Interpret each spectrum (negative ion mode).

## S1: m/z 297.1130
strong (>30%): 297.1135 [C18H17O4- (precursor)]
medium (5-30%): 59.0138 [C2H3O2-] 79.0189 [C5H3O-] 149.0610 [C9H9O2-] 183.0121 193.0507 [C10H9O4-] 253.1235 [C17H17O2-]
weak (<5%): 55.0187 [C3H3O-] 57.0345 [C3H5O-] 61.9882 68.9982 [C3HO2-] 70.8910 70.8943 71.0137 [C3H3O2-] 87.0451 [C4H7O2-] 109.0297 [C6H5O2-] 121.0659 [C8H9O-] 125.0607 [C7H9O2-] 133.0146 135.0193 147.0455 [C9H7O2-] 150.0322 [C8H6O3-•] 159.0816 [C11H11O-] 166.0633 167.0713 [C9H11O3-] 171.0451 [C11H7O2-] 173.0974 [C12H13O-] 178.0278 183.0809 [C13H11O-] 194.0551 197.0278 197.0977 [C14H13O-] 200.0848 211.1123 [C15H15O-] 237.0972 255.1029 [C16H15O3-]
Result: Ion C18H17O4-, likely [M-H]- of C18H18O4; structure open. Confidence 0.99. CE 27.5.
Candidates for C18H18O4 [M-H]-, with the chance of each: CC1=C(O)C2=C(OC(c3ccccc3)CC2=O)C(C)(C)C1=O: 0.20; CC1=C(O)C(C)(C)C(=O)C2=C1OC(c1ccccc1)CC2=O: 0.11; other: 0.69

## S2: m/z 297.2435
strong (>30%): 297.2435 [C18H33O3- (precursor)]
medium (5-30%): 59.0138 [C2H3O2-] 155.1080 [C9H15O2-] 279.2328 [C18H31O2-]
weak (<5%): 71.0138 [C3H3O2-] 139.1125 [C9H15O-] 141.1285 [C9H17O-] 156.1109 171.1031 [C9H15O3-] 183.0121 237.0973 280.2366 295.2278
Result: The ion is C18H33O3-. Confidence 1.00. CE 27.5.

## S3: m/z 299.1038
strong (>30%): 108.0457 [C6H6NO-] 134.0614 [C8H8NO-] 255.1138 [C15H15N2O2-]
medium (5-30%): 122.0613 [C7H8NO-] 256.1167 299.1036 [C16H15N2O4- (precursor)]
Result: Ion C16H15N2O4-, likely [M-H]- of C16H16N2O4; structure open. Confidence 0.98. CE 27.5.

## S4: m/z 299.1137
strong (>30%): 59.0138 [C2H3O2-] 71.0139 [C3H3O2-] 89.0245 [C3H5O3-] 101.0246 [C4H5O3-] 119.0353 [C4H7O4-]
medium (5-30%): 58.0059 72.9933 [C2HO3-] 85.0296 [C4H5O2-] 113.0246 [C5H5O3-] 119.0501 [C8H7O-] 135.0188 136.0772 137.0607 [C8H9O2-] 138.0562 299.1138 [C14H19O7- (precursor)]
weak (<5%): 87.0087 [C3H3O3-] 143.0355 161.0455 179.0563 271.0245
Result: Salidroside, C14H20O7, [M-H]-, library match (level 2). SMILES OCC1OC(OCCc2ccc(O)cc2)C(O)C(O)C1O Isomers are not excluded. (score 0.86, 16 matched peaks). CE 27.5.

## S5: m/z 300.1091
strong (>30%): 138.0563 [C7H8NO2-]
medium (5-30%): 123.0328 180.0668 [C9H10NO3-] 300.1089 [C13H18NO7- (precursor)]
Result: Ion C13H18NO7-, likely [M-H]- of C13H19NO7; structure open. Confidence 0.99. CE 27.5.
Candidates for C13H19NO7 [M-H]-, with the chance of each: CCC1=C(C)C(=O)N(C2OC(CO)C(O)C(O)C2O)C1=O: 0.33; other: 0.67

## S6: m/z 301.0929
strong (>30%): 139.0404 [C7H7O3-]
medium (5-30%): 93.0347 [C6H5O-] 121.0297 [C7H5O2-]
Result: Ion C13H17O8-, likely [M-H]- of C13H18O8; structure open. Class: Organooxygen compounds. Confidence 0.99. CE 27.5.
Candidates for C13H18O8 [M-H]-, with the chance of each: Calleryanin, OCc1ccc(OC2OC(CO)C(O)C(O)C2O)c(O)c1: 0.07; OCc1ccc(O)c(OC2OC(CO)C(O)C(O)C2O)c1 (in silico): 0.03; other: 0.90

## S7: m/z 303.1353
strong (>30%): 59.0138 [C2H3O2-] 122.0614 [C7H8NO-] 124.0770 [C7H10NO-] 136.0770 [C8H10NO-] 168.0668 [C8H10NO3-] 303.1353 [C16H19N2O4- (precursor)]
medium (5-30%): 71.0138 [C3H3O2-] 108.0457 [C6H6NO-] 180.0666 [C9H10NO3-] 259.1453 [C15H19N2O2-]
weak (<5%): 115.0041 [C4H3O4-] 133.0145 135.0455 [C8H7O2-] 216.1396 [C14H18NO-] 243.1131 [C14H15N2O2-]
Result: Ion C16H19N2O4-, likely [M-H]- of C16H20N2O4; structure open. Confidence 0.98. CE 27.5.

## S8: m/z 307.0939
strong (>30%): 100.0406 [C4H6NO2-] 115.0515 [C4H7N2O2-] 144.0305 [C5H6NO4-] 235.1089 [C12H15N2O3-]
medium (5-30%): 59.0137 [C2H3O2-] 71.0139 [C3H3O2-] 72.0455 [C3H6NO-] 87.0565 [C3H7N2O-] 88.0404 [C3H6NO2-] 91.0554 [C7H7-] 97.0410 [C4H5N2O-] 99.0567 [C4H7N2O-] 176.0715 [C10H10NO2-] 201.1039 [C12H13N2O-] 245.0931 [C13H13N2O3-] 263.1038 [C13H15N2O4-] 289.0830 [C14H13N2O5-]
weak (<5%): 101.0246 [C4H5O3-] 128.0354 [C5H6NO3-] 143.0465 [C5H7N2O3-] 147.0454 [C9H7O2-] 236.1112 261.0871 [C13H13N2O4-] 307.0910 [C14H15N2O6- (precursor)]
Result: Ion C14H15N2O6-, likely [M-H]- of C14H16N2O6; structure open. Confidence 0.99. CE 27.5.

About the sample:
Source given for the study: Carica papaya
Instrument: Q Exactive
Dataset: Reference metabolome of Carica papaya, several tissues, redundant spectra removed
